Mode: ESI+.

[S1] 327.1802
267.1594, int 1000 (C15H23O4+ loss of C2H4O2)
183.1017, int 993 (C10H15O3+)
123.0805, int 463
309.1705, int 396 (C17H25O5+ loss of H2O)
273.1495, int 384 (C17H21O3+ loss of 3 H2O)
291.1592, int 375 (C17H23O4+ loss of 2 H2O)
209.1172, int 276 (C12H17O3+)
139.0754, int 234 (C8H11O2+)
125.0961, int 223
165.0914, int 216 (C10H13O2+)
Annotation?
C17H27O6+; most likely C17H26O6 as [M+H]+. No structure assigned. It comes off at 211 s.

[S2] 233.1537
175.1117, int 1000 (C12H15O+ loss of C3H6O)
233.1534, int 748 (precursor)
215.0704, int 729
145.0650, int 530 (C10H9O+ loss of C5H12O)
157.1014, int 366 (C12H13+ loss of C3H8O2)
187.0751, int 344
215.1435, int 339 (C15H19O+ loss of H2O)
145.1012, int 267 (C11H13+ loss of C4H8O2)
105.0700, int 263 (C8H9+)
173.1322, int 259 (C13H17+ loss of C2H4O2)
Best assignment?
Ion formula C15H21O2+; adduct and structure open. It comes off at 217 s.

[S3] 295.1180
167.0704, int 1000 (C9H11O3+)
295.1182, int 987 (precursor)
221.1174, int 863 (C13H17O3+ loss of C2H2O3)
155.0704, int 386 (C8H11O3+)
127.0754, int 293 (C7H11O2+)
211.0603, int 285 (C10H11O5+ loss of C5H8O)
99.0441, int 248 (C5H7O2+)
153.0544, int 246 (C8H9O3+)
179.0705, int 219 (C10H11O3+)
83.0493, int 218 (C5H7O+)
Which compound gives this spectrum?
Tentative composition C15H19O6+. It comes off at 222 s.
Ranked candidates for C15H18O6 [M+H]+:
- 0.11 Tutin, C=C(C)C1C2OC(=O)C1C1(O)C3OC3C3(CO3)C1(C)C2O
- 0.04 Corianin, C=C(C)C1C2OC(=O)C1C1(O)C3OC3C3(O)COC2C31C
- 0.85 something else

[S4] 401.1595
83.0858, int 1000 (C6H11+)
125.0961, int 842
97.1013, int 772 (C7H13+)
55.0548, int 445 (C4H7+)
111.0803, int 433 (C7H11O+)
151.0391, int 400 (C8H7O3+)
249.1122, int 387 (C14H17O4+)
69.0704, int 248 (C5H9+)
123.0441, int 231 (C7H7O2+)
79.0546, int 228 (C6H7+)
What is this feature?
Level 4: C22H24O7 | [M+H]+. It comes off at 225 s.

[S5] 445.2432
109.1013, int 1000 (C8H13+)
125.0963, int 806
97.1013, int 746 (C7H13+)
173.1175, int 613 (C9H17O3+)
189.1122, int 480 (C9H17O4+)
67.0546, int 475 (C5H7+)
155.1068, int 407 (C9H15O2+)
227.1278, int 377 (C12H19O4+)
83.0856, int 224 (C6H11+)
445.2437, int 212 (precursor)
Annotation?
Tentative composition C22H37O9+. It comes off at 226 s.

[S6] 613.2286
191.0706, int 1000 (C11H11O3+)
181.0497, int 591 (C9H9O4+)
167.0704, int 524 (C9H11O3+)
151.0391, int 373 (C8H7O3+)
137.0600, int 152 (C8H9O2+)
312.7177, int 117
233.0808, int 103 (C13H13O4+)
263.0914, int 102 (C14H15O5+)
173.0590, int 98 (C11H9O2+)
219.1014, int 96 (C13H15O3+)
Best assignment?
C32H37O12+; most likely C32H36O12 as [M+H]+. No structure assigned. Likely class: Furanoid lignans. It comes off at 226 s.

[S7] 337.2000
337.1987, int 1000 (precursor)
123.0805, int 132
135.0806, int 119 (C9H11O+)
99.0440, int 108 (C5H7O2+)
109.0649, int 103 (C7H9O+)
93.0700, int 101 (C7H9+)
319.1910, int 99 (C19H27O4+ loss of H2O)
165.0907, int 86 (C10H13O2+)
149.0965, int 86 (C10H13O+)
163.1124, int 85 (C11H15O+)
Best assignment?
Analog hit: FA 18:3;O2 | [M+H-H2O]+ | delta +43.9898 | +CO2. Ion formula C19H29O5+. The scaffold is a hypothesis. It comes off at 232 s.

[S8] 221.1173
109.0286, int 1000 (C6H5O2+)
221.1170, int 623 (precursor)
119.0857, int 544 (C9H11+)
157.1015, int 523 (C12H13+ loss of CH2O2 + H2O)
175.1121, int 473 (C12H15O+ loss of CH2O2)
147.1169, int 469 (C11H15+ loss of C2H2O3)
193.1225, int 451 (C12H17O2+ loss of CO)
105.0701, int 427 (C8H9+)
81.0337, int 314 (C5H5O+)
133.0651, int 312 (C9H9O+ loss of C4H8O2)
Annotation?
Ion formula C13H17O3+; adduct and structure open. It comes off at 238 s.
Ranked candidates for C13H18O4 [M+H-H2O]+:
- 0.37 8-(5-formylfuran-2-yl)octanoic acid, O=Cc1ccc(CCCCCCCC(=O)O)o1
- 0.63 something else

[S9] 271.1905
59.0497, int 1000 (C3H7O+)
93.0701, int 329 (C7H9+)
211.0754, int 180
183.0813, int 170
165.0702, int 159
91.0542, int 149 (C7H7+)
81.0700, int 123 (C6H9+)
95.0855, int 117 (C7H11+)
83.0857, int 109 (C6H11+)
109.1014, int 84 (C8H13+)
Best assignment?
Ion formula C15H27O4+; adduct and structure open. It comes off at 239 s.

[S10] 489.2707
227.1280, int 1000 (C12H19O4+)
245.1380, int 531 (C12H21O5+)
125.0961, int 425
189.1122, int 374 (C9H17O4+)
121.1016, int 280 (C9H13+)
97.1017, int 262 (C7H13+)
135.1173, int 226 (C10H15+)
163.1129, int 205
111.0446, int 189 (C6H7O2+)
283.1556, int 188
Which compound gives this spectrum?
Ion formula C24H41O10+; adduct and structure open. It comes off at 242 s.

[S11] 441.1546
352.1312, int 1000 (C21H20O5+•)
151.0757, int 500 (C9H11O2+)
322.1209, int 304 (C20H18O4+•)
405.1362, int 243
97.1013, int 235 (C7H13+)
334.1203, int 232 (C21H18O4+•)
133.1016, int 206 (C10H13+)
125.0965, int 194
291.1020, int 182 (C19H15O3+)
319.0961, int 181 (C20H15O4+)
Best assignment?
Tentative composition C24H25O8+. It comes off at 244 s.

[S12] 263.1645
163.1120, int 1000 (C11H15O+)
193.0861, int 956 (C11H13O3+ loss of C5H10)
151.0756, int 672 (C9H11O2+)
99.0442, int 486 (C5H7O2+)
263.1648, int 445 (precursor)
133.0651, int 418 (C9H9O+)
107.0494, int 308 (C7H7O+)
123.0441, int 288 (C7H7O2+)
95.0493, int 277 (C6H7O+)
205.1223, int 208 (C13H17O2+ loss of C3H6O)
Which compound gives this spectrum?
Ion formula C16H23O3+; adduct and structure open. It comes off at 252 s.

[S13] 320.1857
155.1069, int 1000 (C9H15O2+)
120.0809, int 555 (C8H10N+)
166.0860, int 390 (C9H12NO2+)
95.0854, int 346 (C7H11+)
137.0963, int 241 (C9H13O+)
119.0857, int 230 (C9H11+)
109.1013, int 176 (C8H13+)
67.0544, int 135 (C5H7+)
285.2059, int 129
320.1898, int 112 (precursor)
Identity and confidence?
C18H26NO4+; most likely C18H25NO4 as [M+H]+. No structure assigned. Likely class: Carboxylic acids and derivatives. It comes off at 254 s.

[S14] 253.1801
107.0855, int 1000 (C8H11+)
125.0961, int 891
95.0858, int 888 (C7H11+)
133.1013, int 837 (C10H13+)
81.0702, int 822 (C6H9+)
111.0805, int 756 (C7H11O+)
119.0856, int 592 (C9H11+)
151.1123, int 573 (C10H15O+)
109.1016, int 572 (C8H13+)
93.0701, int 564 (C7H9+)
What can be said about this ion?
C15H25O3+; most likely C15H24O3 as [M+H]+. No structure assigned. It comes off at 260 s.

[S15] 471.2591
227.1279, int 1000 (C12H19O4+)
163.1119, int 303 (C11H15O+)
125.0963, int 271
245.1377, int 216 (C12H21O5+)
135.1171, int 214 (C10H15+)
189.1119, int 188 (C9H17O4+)
97.1013, int 143 (C7H13+)
453.2483, int 124 (C24H37O8+ loss of H2O)
145.1013, int 104 (C11H13+)
107.0853, int 96 (C8H11+)
Which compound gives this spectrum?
Tentative composition C24H39O9+. It comes off at 262 s.

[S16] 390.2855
281.2116, int 1000 (C17H29O3+)
263.2006, int 419 (C17H27O2+)
355.2492, int 311 (C20H35O5+ loss of H2O + NH3)
151.1117, int 135 (C10H15O+)
312.7309, int 133
355.2102, int 126
99.0805, int 111 (C6H11O+)
125.0963, int 110
71.0861, int 107 (C5H11+)
175.0972, int 101 (C8H15O4+)
Annotation?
C20H40NO6+; most likely C20H36O6 as [M+NH4]+. No structure assigned. Likely class: Fatty Acyls. It comes off at 270 s.

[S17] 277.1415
277.1416, int 1000 (precursor)
93.0700, int 187 (C7H9+)
81.0701, int 160 (C6H9+)
107.0856, int 129 (C8H11+)
133.1016, int 124 (C10H13+)
99.0806, int 98 (C6H11O+)
105.0698, int 98 (C8H9+)
145.1013, int 96 (C11H13+)
99.0440, int 88 (C5H7O2+)
79.0545, int 87 (C6H7+)
Annotation?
C14H22NaO4+; most likely C14H22O4 as [M+Na]+. No structure assigned. It comes off at 274 s.

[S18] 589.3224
227.1280, int 1000 (C12H19O4+)
125.0962, int 652
97.1013, int 491 (C7H13+)
213.1123, int 460 (C11H17O4+)
83.0857, int 427 (C6H11+)
189.1123, int 398 (C9H17O4+)
401.2173, int 316 (C20H33O8+)
383.2069, int 237 (C20H31O7+)
175.0966, int 234 (C8H15O4+)
111.0805, int 201 (C7H11O+)
What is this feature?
Ion formula C29H49O12+; adduct and structure open. Likely class: Glycerolipids. It comes off at 275 s.

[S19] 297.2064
279.1959, int 1000 (C17H27O3+ loss of H2O)
163.1118, int 864 (C11H15O+)
261.1852, int 862
95.0856, int 848 (C7H11+)
81.0700, int 665 (C6H9+)
151.1121, int 646 (C10H15O+)
109.1013, int 631 (C8H13+)
109.0648, int 595 (C7H9O+)
279.2321, int 521
71.0859, int 495 (C5H11+)
Which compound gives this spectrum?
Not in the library, but it fragments like FA 18:3;O offset by +1.9793 = +O -CH2. So [M+H]+ of C17H28O4. The formula is firmer than the structure. It comes off at 278 s.

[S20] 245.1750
135.1169, int 1000 (C10H15+)
153.1277, int 666 (C10H17O+ loss of C3H8O3)
245.1744, int 580 (precursor)
69.0702, int 304 (C5H9+)
95.0855, int 227 (C7H11+)
107.0858, int 224 (C8H11+)
97.0649, int 222 (C6H9O+)
163.1121, int 216 (C11H15O+ loss of C2H10O3)
93.0701, int 215 (C7H9+)
125.0963, int 167
Which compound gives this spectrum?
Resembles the [M+H]+ spectrum of 10-Hydroxydecanoic acid (O=C(O)CCCCCCCCCO, m/z 189.1485); the precursor differs by +C3H4O. That gives C13H24O4 ([M+H]+). The link is tentative. It comes off at 279 s.

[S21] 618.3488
227.1281, int 1000 (C12H19O4+)
125.0963, int 516
123.0806, int 466
413.2174, int 339 (C21H33O8+)
189.1124, int 322 (C9H17O4+)
97.1013, int 309 (C7H13+)
153.0911, int 198 (C9H13O2+)
81.0702, int 192 (C6H9+)
397.2216, int 191 (C21H33O7+)
95.0857, int 148 (C7H11+)
What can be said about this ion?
Ion formula C30H52NO12+; adduct and structure open. This ion alone may not settle the call. It comes off at 279 s.

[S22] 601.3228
227.1280, int 1000 (C12H19O4+)
125.0962, int 633
123.0805, int 608
189.1126, int 411 (C9H17O4+)
97.1013, int 393 (C7H13+)
413.2189, int 367
95.0856, int 266 (C7H11+)
397.2224, int 248 (C21H33O7+)
153.0912, int 246 (C9H13O2+)
171.1020, int 202 (C9H15O3+)
Which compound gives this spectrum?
C30H49O12+; most likely C30H48O12 as [M+H]+. No structure assigned. It comes off at 279 s.

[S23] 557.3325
125.0963, int 1000
97.1013, int 882 (C7H13+)
189.1124, int 720 (C9H17O4+)
227.1275, int 541 (C12H19O4+)
369.2265, int 303 (C20H33O6+)
171.1017, int 254 (C9H15O3+)
107.0858, int 251 (C8H11+)
153.0914, int 220 (C9H13O2+)
83.0856, int 201 (C6H11+)
55.0547, int 193 (C4H7+)
Identity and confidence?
Ion formula C29H49O10+; adduct and structure open. It comes off at 280 s.

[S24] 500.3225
195.1016, int 1000 (C11H15O3+)
167.1068, int 572 (C10H15O2+)
295.1899, int 545 (C17H27O4+)
277.1800, int 399 (C17H25O3+)
151.1118, int 326 (C10H15O+)
183.1026, int 279 (C10H15O3+)
149.0959, int 233 (C10H13O+)
125.0962, int 201
153.0912, int 200 (C9H13O2+)
259.1700, int 179 (C17H23O2+)
Annotation?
C26H46NO8+; most likely C26H42O8 as [M+NH4]+. No structure assigned. It comes off at 281 s.

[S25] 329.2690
81.0701, int 1000 (C6H9+)
237.2214, int 891 (C16H29O+ loss of C3H8O3)
121.1014, int 884 (C9H13+)
135.1170, int 802 (C10H15+)
95.0856, int 799 (C7H11+)
311.2586, int 786 (C19H35O3+ loss of H2O)
69.0703, int 758 (C5H9+)
219.2109, int 748 (C16H27+)
83.0857, int 722 (C6H11+)
97.1013, int 576 (C7H13+)
Identity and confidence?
C19H37O4+; most likely C19H36O4 as [M+H]+. No structure assigned. Likely class: Glycerolipids. It comes off at 288 s.

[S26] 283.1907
71.0859, int 1000 (C5H11+)
99.0805, int 744 (C6H11O+)
109.1015, int 272 (C8H13+)
95.0855, int 271 (C7H11+)
67.0546, int 215 (C5H7+)
109.0649, int 207 (C7H9O+)
99.0440, int 196 (C5H7O2+)
81.0702, int 189 (C6H9+)
125.0961, int 176
93.0699, int 175 (C7H9+)
What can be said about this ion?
Ion formula C16H27O4+; adduct and structure open. It comes off at 288 s.

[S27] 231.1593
83.0857, int 1000 (C6H11+)
203.1278, int 673 (C10H19O4+ loss of C2H4)
111.0806, int 666 (C7H11O+)
139.0755, int 615
157.0863, int 552 (C8H13O3+ loss of C4H10O)
69.0702, int 177 (C5H9+)
55.0547, int 162 (C4H7+)
157.1222, int 157 (C9H17O2+ loss of C3H6O2)
129.0911, int 152 (C7H13O2+)
175.0967, int 122 (C8H15O4+ loss of C4H8)
What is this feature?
C12H23O4+; most likely C12H22O4 as [M+H]+. No structure assigned. Likely class: Fatty Acyls. It comes off at 288 s.
Ranked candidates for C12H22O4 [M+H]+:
- 0.44 Diethyl suberate, CCOC(=O)CCCCCCC(=O)OCC
- 0.04 Dodecanedioic acid, O=C(O)CCCCCCCCCCC(=O)O
- 0.52 something else

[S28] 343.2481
57.0705, int 1000 (C4H9+)
125.0963, int 622
97.1012, int 542 (C7H13+)
127.1117, int 522 (C8H15O+)
55.0548, int 408 (C4H7+)
67.0547, int 317 (C5H7+)
343.2496, int 291 (precursor)
81.0701, int 286 (C6H9+)
109.1013, int 267 (C8H13+)
79.0546, int 253 (C6H7+)
Identity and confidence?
Ion formula C19H35O5+; adduct and structure open. It comes off at 290 s.

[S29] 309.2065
291.1957, int 1000 (C18H27O3+ loss of H2O)
99.0806, int 460 (C6H11O+)
71.0859, int 396
95.0857, int 391 (C7H11+)
123.0808, int 347
81.0700, int 275 (C6H9+)
273.1853, int 268 (C18H25O2+ loss of 2 H2O)
57.0704, int 267
85.0649, int 259 (C5H9O+)
69.0703, int 246 (C5H9+)
Best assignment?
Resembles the [M+H-2H2O]+ spectrum of FA 18:2;O3 (m/z 293.2111); the precursor differs by +O. That gives C18H29O4+. The formula is firmer than the structure. It comes off at 295 s.

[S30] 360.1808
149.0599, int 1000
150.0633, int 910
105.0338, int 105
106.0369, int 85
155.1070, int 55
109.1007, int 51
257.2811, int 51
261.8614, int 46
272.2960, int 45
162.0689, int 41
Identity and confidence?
Unassigned. It comes off at 298 s.

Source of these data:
Sample origin: Homo sapiens
Instrument: Q Exactive
Material: skin swab
Project: Pharm vs Control Skin study
Keywords: Skin, Metabolomics, Drugs
